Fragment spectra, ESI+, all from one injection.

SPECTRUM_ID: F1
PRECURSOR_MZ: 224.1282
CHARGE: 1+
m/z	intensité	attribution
58.0656	9	C3H8N+
60.0813	13	C3H10N+
69.0339	9	C4H5O+
74.0968	11	C4H12N+
79.0545	11	C6H7+
81.0338	9	C5H5O+
91.0543	11	C7H7+
93.0700	43	C7H9+
121.0650	18	C8H9O+
137.9643	10
149.0235	11
155.9748	31
156.9830	8
165.0548	51	C9H9O3+ (loss of C3H9N)
177.9565	20
178.0862	9	C10H12NO2+ (loss of C2H6O)
200.9722	19
224.1282	100	C12H18NO3+ precursor
-> Composition C12H18NO3+; not identified further. Confidence 1.00. Elutes at 0.4 min.

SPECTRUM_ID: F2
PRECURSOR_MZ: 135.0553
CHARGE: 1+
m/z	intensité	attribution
55.9349	4
59.0497	7
73.0288	4
80.0497	8	C5H6N+ (loss of C2HNO)
90.9478	3
91.0543	2
93.0700	1
94.0650	1
97.0076	3
106.9921	3
107.0604	36	C6H7N2+ (loss of CO)
108.0445	1
108.0638	4
108.0809	2
109.0758	1
117.0548	2
125.0026	3
135.0553	100	C7H7N2O+ precursor
-> Composition C7H7N2O+; not identified further. Confidence 1.00. Elutes at 0.5 min.

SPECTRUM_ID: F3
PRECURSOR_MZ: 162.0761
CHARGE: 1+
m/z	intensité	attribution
60.0449	20	C2H6NO+
61.0289	16	C2H5O2+
69.0338	22	C4H5O+ (loss of C2H7NO3)
72.0447	14	C3H6NO+ (loss of C3H6O3)
73.0287	25	C3H5O2+ (loss of C3H7NO2)
74.0604	27	C3H8NO+ (loss of C3H4O3)
84.0446	12	C4H6NO+ (loss of C2H6O3)
84.9599	26
85.0286	49	C4H5O2+ (loss of C2H7NO2)
97.0285	15	C5H5O2+ (loss of CH7NO2)
98.0601	24	C5H8NO+ (loss of CH2O2 + H2O)
99.0441	25	C5H7O2+ (loss of CH5NO2)
116.0707	100	C5H10NO2+ (loss of CH2O2)
117.0546	37	C5H9O3+ (loss of CH3NO)
126.0549	11	C6H8NO2+ (loss of 2 H2O)
134.0813	47	C5H12NO3+ (loss of CO)
144.0656	52	C6H10NO3+ (loss of H2O)
162.0762	31	C6H12NO4+ precursor
-> Composition C6H12NO4+; not identified further. Confidence 1.00. Elutes at 0.5 min.

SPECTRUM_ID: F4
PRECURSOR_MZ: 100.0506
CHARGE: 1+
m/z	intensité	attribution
55.0548	14
56.0136	5	C2H2NO+ (loss of CH4N2)
56.0500	4
56.9653	4
57.0452	16	C2H5N2+ (loss of HNCO)
58.0292	16	C2H4NO+ (loss of CH2N2)
69.0338	16
71.0494	4
72.0811	3
73.0399	100	C2H5N2O+ (loss of HCN)
82.0653	9
83.0242	10	C3H3N2O+ (loss of NH3)
83.0493	10
88.0043	4
100.0506	62	C3H6N3O+ precursor
-> C3H6N3O+; most likely C3H5N3O as [M+H]+. No structure assigned. Confidence 0.97. Elutes at 0.5 min.
Candidates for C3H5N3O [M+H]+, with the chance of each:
- 13% cyanomethylurea, N#CCNC(N)=O
- 7% 5-amino-1H-imidazol-4-ol, Nc1[nH]cnc1O
- 6% N=C1OC(=N)C1N (in silico)
- 5% 4-amino-1,3-dihydroimidazol-2-one, Nc1c[nH]c(=O)[nH]1
- 5% 2,5-dihydro-1H-1,3,5-triazin-6-one, O=C1NC=NCN1
- 64% other

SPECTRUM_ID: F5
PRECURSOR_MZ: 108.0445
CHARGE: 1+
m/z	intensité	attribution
53.0391	19	C4H5+ (loss of C2HNO)
55.0183	2
67.0546	4
68.0135	5	C3H2NO+ (loss of C3H4)
68.0498	2
80.0497	63	C5H6N+ (loss of CO)
81.0337	28	C5H5O+ (loss of HCN)
81.0530	5
81.0701	2
82.0653	10
86.9929	3
87.0041	3
96.0444	8
100.0243	4
105.0034	4
108.0444	100	C6H6NO+ precursor
-> Composition C6H6NO+; not identified further. Confidence 0.99. Elutes at 0.6 min.
Candidates, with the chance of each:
- 18% 3-amino-4-hydroxycyclohexa-2,5-dien-1-one, NC1=CC(=O)C=CC1O as [M+H-H2O]+
- 5% Pyridine-3-carbaldehyde, O=Cc1cccnc1 as [M+H]+
- 77% other

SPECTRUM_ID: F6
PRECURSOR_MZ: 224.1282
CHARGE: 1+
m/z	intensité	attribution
58.0656	10	C3H8N+
60.0813	7	C3H10N+
71.0494	6	C4H7O+
79.0545	18	C6H7+
81.0337	9	C5H5O+
93.0700	34	C7H9+
121.0648	17	C8H9O+
122.0683	7
123.0802	6	C8H11O+
137.9643	9
149.0232	7
155.9747	13
156.9827	9
165.0550	32	C9H9O3+ (loss of C3H9N)
177.9560	10
200.9723	19
206.0809	10
224.1282	100	C12H18NO3+ precursor
-> Composition C12H18NO3+; not identified further. Confidence 1.00. Elutes at 0.7 min.

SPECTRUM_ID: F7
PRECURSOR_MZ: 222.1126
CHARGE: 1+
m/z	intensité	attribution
58.0657	60	C3H8N+
80.0498	12	C5H6N+
81.0338	13	C5H5O+
91.0543	18	C7H7+
93.0700	19	C7H9+
119.0493	52	C8H7O+
121.0650	17	C8H9O+
149.0234	33	C8H5O3+ (loss of C4H11N)
155.9749	23
156.9825	16
163.0391	13	C9H7O3+ (loss of C3H9N)
165.0547	26	C9H9O3+ (loss of C3H7N)
177.9565	10
178.1228	44	C11H16NO+ (loss of CO2)
198.9695	14
200.9725	27
204.1024	10	C12H14NO2+ (loss of H2O)
222.1128	100	C12H16NO3+ precursor
-> Composition C12H16NO3+; not identified further. Confidence 0.99. Elutes at 0.8 min.

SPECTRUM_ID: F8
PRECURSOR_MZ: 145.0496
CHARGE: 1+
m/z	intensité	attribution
69.0339	5	C4H5O+ (loss of C2H4O3)
71.0495	26	C4H7O+ (loss of C2H2O3)
81.0337	14	C5H5O+ (loss of CH2O2 + H2O)
83.0493	7	C5H7O+ (loss of CH2O3)
84.0446	11
84.9599	47
85.0286	19	C4H5O2+ (loss of C2H4O2)
96.0445	5
98.0601	21
99.0441	100	C5H7O2+ (loss of CH2O2)
100.0758	7
100.1122	43
102.9702	6
109.0284	6	C6H5O2+ (loss of 2 H2O)
121.9661	8
126.0549	8
127.0390	31	C6H7O3+ (loss of H2O)
145.0496	20	C6H9O4+ precursor
-> Composition C6H9O4+; not identified further. Confidence 1.00. Elutes at 0.8 min.

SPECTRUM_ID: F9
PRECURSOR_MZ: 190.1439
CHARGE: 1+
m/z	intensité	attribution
67.0546	56	C5H7+
73.0287	54	C3H5O2+
81.0338	72	C5H5O+
96.0445	91
98.0602	61
108.0444	79
109.1012	62	C8H13+ (loss of CH7NO3)
122.0600	53
137.0594	51
144.0654	61
146.0604	49
149.0709	44
155.1065	43	C9H15O2+ (loss of H2O + NH3)
162.0762	48
164.0705	45
173.0708	51
173.0809	75
173.1173	100	C9H17O3+ (loss of NH3)
-> Composition C9H20NO3+; not identified further. Confidence 0.99. Elutes at 0.8 min.

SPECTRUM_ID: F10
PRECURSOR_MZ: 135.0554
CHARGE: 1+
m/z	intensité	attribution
55.9349	3
59.0496	1
73.0287	2
73.0651	28
80.0497	8	C5H6N+ (loss of C2HNO)
89.0597	4
90.9478	2
91.0543	2
97.0077	2
106.0527	2
106.9920	3
107.0604	33	C6H7N2+ (loss of CO)
108.0443	1
108.0637	1
108.0808	1
109.0762	1
125.0026	3
135.0553	100	C7H7N2O+ precursor
-> Composition C7H7N2O+; not identified further. Confidence 1.00. Elutes at 0.9 min.

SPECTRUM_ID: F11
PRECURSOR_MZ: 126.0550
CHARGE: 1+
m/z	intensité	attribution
56.9653	2
80.0497	11	C5H6N+ (loss of CH2O2)
81.0337	8	C5H5O+ (loss of CH3NO)
84.9598	33
98.0601	2
102.9703	5
107.0604	2
108.0444	66	C6H6NO+ (loss of H2O)
109.0284	14	C6H5O2+ (loss of NH3)
109.0478	5
126.0550	100	C6H8NO2+ precursor
-> C6H8NO2+; most likely C6H7NO2 as [M+H]+. No structure assigned. Likely class: Phenols. Confidence 0.96. Elutes at 1.0 min.
Candidates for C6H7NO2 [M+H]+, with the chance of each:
- 11% 4-aminobenzene-1,3-diol, Nc1ccc(O)cc1O
- 11% 4-Aminocatechol, Nc1ccc(O)c(O)c1
- 7% 3-aminobenzene-1,2-diol, Nc1cccc(O)c1O
- 5% 2-aminobenzene-1,3-diol, Nc1c(O)cccc1O
- 4% aminohydroquinone, Nc1cc(O)ccc1O
- 62% other

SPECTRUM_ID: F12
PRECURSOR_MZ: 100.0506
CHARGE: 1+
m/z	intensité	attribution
55.0548	11
56.0136	4	C2H2NO+ (loss of CH4N2)
56.9653	4
57.0453	16	C2H5N2+ (loss of HNCO)
71.0495	3
72.0447	3
72.0560	3
72.0811	3
73.0400	100	C2H5N2O+ (loss of HCN)
82.0653	5
83.0242	7	C3H3N2O+ (loss of NH3)
83.0493	8
100.0506	56	C3H6N3O+ precursor
-> C3H6N3O+; most likely C3H5N3O as [M+H]+. No structure assigned. Confidence 0.98. Elutes at 1.0 min.
Candidates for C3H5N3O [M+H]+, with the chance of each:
- 13% cyanomethylurea, N#CCNC(N)=O
- 7% 5-amino-1H-imidazol-4-ol, Nc1[nH]cnc1O
- 6% N=C1OC(=N)C1N (in silico)
- 5% 4-amino-1,3-dihydroimidazol-2-one, Nc1c[nH]c(=O)[nH]1
- 5% 2,5-dihydro-1H-1,3,5-triazin-6-one, O=C1NC=NCN1
- 64% other

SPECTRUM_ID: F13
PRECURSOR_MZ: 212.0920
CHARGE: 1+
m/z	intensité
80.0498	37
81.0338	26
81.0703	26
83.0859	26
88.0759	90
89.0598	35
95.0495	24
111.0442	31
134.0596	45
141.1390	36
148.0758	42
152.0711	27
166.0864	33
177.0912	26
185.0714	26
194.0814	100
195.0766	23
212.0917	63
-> No confident match or formula. Elutes at 1.1 min.

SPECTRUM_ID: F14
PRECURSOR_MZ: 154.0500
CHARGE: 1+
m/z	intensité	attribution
58.0656	11
59.0735	12
67.0546	10	C5H7+ (loss of C2HNO3)
80.0497	20	C5H6N+ (loss of C2H2O3)
81.0337	14	C5H5O+ (loss of C2H3NO2)
96.0807	6
98.0602	7	C5H8NO+ (loss of C2O2)
107.0605	8
108.0444	100	C6H6NO+ (loss of CH2O2)
108.0808	12
109.0285	10	C6H5O2+ (loss of CH3NO)
109.0477	9
109.1013	10
110.0601	6	C6H8NO+ (loss of CO2)
125.0710	26
126.0550	83	C6H8NO2+ (loss of CO)
136.0758	22
154.0502	11	C7H8NO3+ precursor
-> C7H8NO3+; most likely C7H7NO3 as [M+H]+. No structure assigned. Confidence 0.81. Elutes at 1.2 min.

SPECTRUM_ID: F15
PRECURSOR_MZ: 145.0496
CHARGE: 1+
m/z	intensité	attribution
57.0340	8	C3H5O+ (loss of C3H4O3)
71.0495	25	C4H7O+ (loss of C2H2O3)
81.0336	13	C5H5O+ (loss of CH2O2 + H2O)
83.0494	5	C5H7O+ (loss of CH2O3)
84.0445	9
84.9598	51
85.0285	16	C4H5O2+ (loss of C2H4O2)
98.0601	20
99.0441	100	C5H7O2+ (loss of CH2O2)
100.0474	8
100.1121	29
102.9704	8
121.9661	8
122.0192	5
126.0551	9
127.0391	29	C6H7O3+ (loss of H2O)
128.0706	5
145.0497	21	C6H9O4+ precursor
-> Composition C6H9O4+; not identified further. Confidence 1.00. Elutes at 1.3 min.

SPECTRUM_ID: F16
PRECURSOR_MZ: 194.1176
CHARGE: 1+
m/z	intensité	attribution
58.0656	18	C3H8N+
80.0497	5	C5H6N+
81.0336	5	C5H5O+
89.0597	13
98.0601	8	C5H8NO+ (loss of C6H8O)
110.0601	5	C6H8NO+ (loss of C5H8O)
125.9643	5
133.0859	6
135.0440	48	C8H7O2+ (loss of C3H9N)
136.0475	6
148.0757	8	C9H10NO+ (loss of C2H6O)
150.0915	5	C9H12NO+ (loss of C2H4O)
166.0863	6	C9H12NO2+ (loss of C2H4)
170.9728	5
172.9774	4
176.0703	10
177.1021	5
194.1176	100	C11H16NO2+ precursor
-> Composition C11H16NO2+; not identified further. Confidence 0.99. Elutes at 1.6 min.
Candidates, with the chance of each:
- 21% (3-carboxyphenyl)methyl-trimethylazanium, C[N+](C)(C)Cc1cccc(C(=O)O)c1 as [M]+
- 15% (4-carboxyphenyl)methyl-trimethylazanium, C[N+](C)(C)Cc1ccc(C(=O)O)cc1 as [M]+
- 8% 1,3-Benzodioxolylbutanamine, CCC(N)Cc1ccc2c(c1)OCO2 as [M+H]+
- 3% C[N+](C)(C)Cc1ccc2c(c1)OCO2 as [M]+ (in silico)
- 53% other

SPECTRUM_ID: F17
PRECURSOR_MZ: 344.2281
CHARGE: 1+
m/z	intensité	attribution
89.0598	100	C4H9O2+
90.0631	6
111.8601	4
133.0860	67	C6H13O3+
152.8709	4
177.1124	12	C8H17O4+
208.9118	4
327.2017	16	C14H31O8+ (loss of NH3)
-> [M+NH4]+ of C14H30O8: heptaethylene glycol, OCCOCCOCCOCCOCCOCCOCCO, or an isomer much like it. Likely class: Organooxygen compounds. Confidence 0.97. Elutes at 2.1 min.
Candidates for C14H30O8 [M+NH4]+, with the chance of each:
- 47% heptaethylene glycol, OCCOCCOCCOCCOCCOCCOCCO
- 53% other

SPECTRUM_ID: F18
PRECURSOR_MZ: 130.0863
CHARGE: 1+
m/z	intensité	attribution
60.0448	19	C2H6NO+ (loss of C4H6O)
67.0546	26	C5H7+ (loss of CH5NO2)
69.0702	100	C5H9+ (loss of CH3NO2)
72.9375	17
83.0494	26	C5H7O+ (loss of CH5NO)
84.0446	42	C4H6NO+ (loss of C2H6O)
84.0809	66	C5H10N+ (loss of CH2O2)
87.0041	27
88.0758	17	C4H10NO+ (loss of C2H2O)
88.9527	78
97.0077	53
102.0914	18	C5H12NO+ (loss of CO)
107.9505	22
111.1169	31
112.0757	36	C6H10NO+ (loss of H2O)
113.0596	17	C6H9O2+ (loss of NH3)
113.9638	28
130.0863	89	C6H12NO2+ precursor
-> Composition C6H12NO2+; not identified further. Confidence 0.99. Elutes at 2.1 min.

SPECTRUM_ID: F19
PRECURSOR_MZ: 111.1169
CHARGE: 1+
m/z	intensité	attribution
55.0548	29	C4H7+ (loss of C4H8)
67.0546	4
69.0703	100	C5H9+ (loss of C3H6)
70.0655	3
70.0736	5
82.0654	5
83.0493	8
-> Composition C8H15+; not identified further. Confidence 1.00. Elutes at 2.1 min.

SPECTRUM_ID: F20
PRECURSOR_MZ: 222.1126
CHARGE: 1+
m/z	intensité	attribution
58.0657	57	C3H8N+
60.0812	18	C3H10N+
79.0545	12	C6H7+
81.0338	16	C5H5O+
91.0542	24	C7H7+
93.0699	26	C7H9+
119.0492	58	C8H7O+
120.0524	10
121.0648	22	C8H9O+
135.0442	11	C8H7O2+ (loss of C4H9NO)
149.0235	33	C8H5O3+ (loss of C4H11N)
155.9750	23
163.0388	16	C9H7O3+ (loss of C3H9N)
165.0546	34	C9H9O3+ (loss of C3H7N)
177.9562	14
178.1228	43	C11H16NO+ (loss of CO2)
200.9727	24
222.1126	100	C12H16NO3+ precursor
-> Composition C12H16NO3+; not identified further. Confidence 1.00. Elutes at 2.2 min.

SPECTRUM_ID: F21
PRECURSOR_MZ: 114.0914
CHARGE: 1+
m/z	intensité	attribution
55.0548	8	C4H7+ (loss of C2H5NO)
58.0656	5	C3H8N+ (loss of C3H4O)
68.0498	4	C4H6N+ (loss of C2H6O)
69.0702	7	C5H9+ (loss of CH3NO)
70.0655	12	C4H8N+ (loss of C2H4O)
71.0294	9
72.0811	56	C4H10N+ (loss of C2H2O)
72.9375	15
74.0967	5
79.0545	4	C6H7+ (loss of H2O + NH3)
85.0762	5
86.0602	8	C4H8NO+ (loss of C2H4)
90.9478	4
96.0444	4
96.0808	18	C6H10N+ (loss of H2O)
97.0650	5	C6H9O+ (loss of NH3)
98.0964	3
114.0914	100	C6H12NO+ precursor
-> Composition C6H12NO+; not identified further. Confidence 1.00. Elutes at 2.6 min.

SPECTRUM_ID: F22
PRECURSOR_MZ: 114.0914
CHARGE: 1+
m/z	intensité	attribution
55.0548	8	C4H7+ (loss of C2H5NO)
58.0656	5	C3H8N+ (loss of C3H4O)
68.0498	3
69.0702	6	C5H9+ (loss of CH3NO)
70.0655	23	C4H8N+ (loss of C2H4O)
71.0294	10
72.0811	67	C4H10N+ (loss of C2H2O)
72.9374	9
74.0967	5
79.0544	8	C6H7+ (loss of H2O + NH3)
85.0761	6
86.0601	7	C4H8NO+ (loss of C2H4)
96.0444	2
96.0808	27	C6H10N+ (loss of H2O)
97.0649	6	C6H9O+ (loss of NH3)
97.0843	4
98.0965	5
114.0914	100	C6H12NO+ precursor
-> Composition C6H12NO+; not identified further. Confidence 1.00. Elutes at 3.2 min.

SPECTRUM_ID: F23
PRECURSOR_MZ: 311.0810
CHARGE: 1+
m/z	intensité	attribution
68.0498	2
90.9765	2
92.0494	10
101.0598	31
102.0630	2
108.0444	24	C6H6NO+
109.0478	2
155.0691	3
156.0114	62	C6H6NO2S+
156.0769	62	C6H10N3O2+
157.0146	3
157.0804	6
218.0229	8	C6H8N3O4S+ (loss of C6H7N)
237.1093	2
245.1034	14	C12H13N4O2+ (loss of H2O2S)
259.9902	2
279.9686	2
311.0809	100	C12H15N4O4S+ precursor
-> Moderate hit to Sulfadimethoxine, COc1cc(NS(=O)(=O)c2ccc(N)cc2)nc(OC)n1; C12H14N4O4S as [M+H]+. The formula is firmer than the structure. Alternative with the same formula: Sulfadoxine (COc1ncnc(NS(=O)(=O)c2ccc(N)cc2)c1OC). Class: Benzene and substituted derivatives. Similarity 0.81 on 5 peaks. Elutes at 3.2 min.

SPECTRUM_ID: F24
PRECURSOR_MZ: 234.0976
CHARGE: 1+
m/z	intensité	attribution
73.0287	100	C3H5O2+
81.0338	16	C5H5O+
101.0598	8	C5H9O2+
111.0441	16	C6H7O2+
124.0394	8	C6H6NO2+
138.0549	14	C7H8NO2+ (loss of C2H8O4)
155.0704	30	C8H11O3+ (loss of CH5NO3)
172.0759	9
173.0810	20	C8H13O4+ (loss of CH3NO2)
188.0918	48	C8H14NO4+ (loss of CH2O2)
192.0659	9
208.0974	7
210.9508	8
215.0815	14
216.0653	9
217.0977	11
217.1069	76
234.0970	17	C9H16NO6+ precursor
-> Composition C9H16NO6+; not identified further. Confidence 0.97. Elutes at 3.3 min.
Candidates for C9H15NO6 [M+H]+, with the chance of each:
- 17% 2-[bis(2-formyloxyethyl)amino]ethyl formate, O=COCCN(CCOC=O)CCOC=O
- 4% 2-[(1-carboxy-2-methylpropyl)amino]butanedioic acid, CC(C)C(NC(CC(=O)O)C(=O)O)C(=O)O
- 3% 2-[[(1S)-1-carboxyethyl]amino]hexanedioic acid, CC(NC(CCCC(=O)O)C(=O)O)C(=O)O
- 76% other

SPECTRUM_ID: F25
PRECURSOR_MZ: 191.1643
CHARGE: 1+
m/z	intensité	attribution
57.0704	22	C4H9+
59.0497	100	C3H7O+
73.0287	25	C3H5O2+
128.0193	4
-> C10H23O3+; most likely C10H22O3 as [M+H]+. No structure assigned. Likely class: Organooxygen compounds. Confidence 0.97. Elutes at 3.4 min.
Candidates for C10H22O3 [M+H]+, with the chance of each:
- 22% 1-(1-butoxypropan-2-yloxy)propan-2-ol, CCCCOCC(C)OCC(C)O
- 6% 2-(2-butoxypropoxy)propan-1-ol, CCCCOC(C)COC(C)CO
- 4% 3-(3-butoxypropoxy)propan-1-ol, CCCCOCCCOCCCO (in silico)
- 68% other

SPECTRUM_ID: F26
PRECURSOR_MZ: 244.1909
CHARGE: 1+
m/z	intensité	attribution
67.0546	7	C5H7+
69.0702	6	C5H9+
81.0701	15	C6H9+
83.0857	13	C6H11+
93.0699	6	C7H9+
95.0856	16	C7H11+
100.0756	7	C5H10NO+
107.0855	9	C8H11+
109.1012	7	C8H13+
121.1012	9	C9H13+
163.1482	20	C12H19+ (loss of CH7NO3)
180.1748	36	C12H22N+ (loss of CH2O2 + H2O)
181.1588	6	C12H21O+ (loss of CH5NO2)
181.1781	9
208.1696	16	C13H22NO+ (loss of 2 H2O)
226.1803	100	C13H24NO2+ (loss of H2O)
226.2167	25
227.1838	12
-> C13H26NO3+; most likely C13H25NO3 as [M+H]+. No structure assigned. Likely class: Fatty Acyls. Confidence 0.96. Elutes at 3.6 min.
Candidates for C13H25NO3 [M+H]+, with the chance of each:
- 21% 13-amino-13-oxotridecanoic acid, NC(=O)CCCCCCCCCCCC(=O)O (in silico)
- 79% other

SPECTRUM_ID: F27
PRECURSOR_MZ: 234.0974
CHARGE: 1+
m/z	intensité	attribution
55.0548	7	C4H7+
73.0287	100	C3H5O2+
81.0338	19	C5H5O+
94.0656	7	C6H8N+
101.0598	9	C5H9O2+
111.0441	19	C6H7O2+
113.8917	7
116.0708	7	C5H10NO2+
155.0703	31	C8H11O3+ (loss of CH5NO3)
173.0811	33	C8H13O4+ (loss of CH3NO2)
175.0865	9
177.0547	7
188.0919	48	C8H14NO4+ (loss of CH2O2)
205.0978	8
215.0815	15
217.0970	21
217.1072	53
234.0971	21	C9H16NO6+ precursor
-> Composition C9H16NO6+; not identified further. Confidence 0.97. Elutes at 3.7 min.
Candidates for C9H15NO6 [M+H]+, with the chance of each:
- 17% 2-[bis(2-formyloxyethyl)amino]ethyl formate, O=COCCN(CCOC=O)CCOC=O
- 4% 2-[(1-carboxy-2-methylpropyl)amino]butanedioic acid, CC(C)C(NC(CC(=O)O)C(=O)O)C(=O)O
- 3% 2-[[(1S)-1-carboxyethyl]amino]hexanedioic acid, CC(NC(CCCC(=O)O)C(=O)O)C(=O)O
- 76% other

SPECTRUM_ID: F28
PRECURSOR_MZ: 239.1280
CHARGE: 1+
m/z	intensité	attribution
57.0340	5	C3H5O+
59.0496	72	C3H7O+
62.9568	5
81.0337	5	C5H5O+
87.0440	7	C4H7O2+
89.0599	8	C4H9O2+
100.1121	16
101.0599	5	C5H9O2+
105.0335	79	C7H5O+
106.0368	7
119.0854	8	C9H11+
121.8454	5
123.0806	11	C8H11O+
163.0754	100	C10H11O2+ (loss of C3H8O2)
164.0790	11
167.1541	6
181.9212	6
231.8209	5
-> C13H19O4+; most likely C13H18O4 as [M+H]+. No structure assigned. Likely class: Benzene and substituted derivatives. Confidence 0.97. Elutes at 3.7 min.
Candidates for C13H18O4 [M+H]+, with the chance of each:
- 5% 1-(1-hydroxypropan-2-yloxy)propan-2-yl benzoate, CC(CO)OCC(C)OC(=O)c1ccccc1
- 4% 3-(3-hydroxypropoxy)propyl benzoate, O=C(OCCCOCCCO)c1ccccc1
- 3% 1-(2-hydroxypropoxy)propan-2-yl benzoate, CC(O)COCC(C)OC(=O)c1ccccc1
- 88% other

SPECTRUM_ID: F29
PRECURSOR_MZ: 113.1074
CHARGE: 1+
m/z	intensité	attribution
55.0548	5	C4H7+ (loss of C2H6N2)
58.0656	14	C3H8N+ (loss of C3H5N)
68.0499	8	C4H6N+ (loss of C2H7N)
69.0451	9	C3H5N2+ (loss of C3H8)
69.0702	7	C5H9+ (loss of CH4N2)
70.0655	87	C4H8N+ (loss of C2H5N)
71.0294	12
71.0688	5
72.0811	26	C4H10N+ (loss of C2H3N)
72.9374	12
79.0544	7
81.0574	5
85.0762	12	C4H9N2+ (loss of C2H4)
86.0602	23
96.0445	7
96.0808	100	C6H10N+ (loss of NH3)
97.0841	5
113.1074	55	C6H13N2+ precursor
-> Composition C6H13N2+; not identified further. Confidence 1.00. Elutes at 3.7 min.

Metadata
MS platform: Q Exactive
Run type: blank
Method: solvent blank
MassIVE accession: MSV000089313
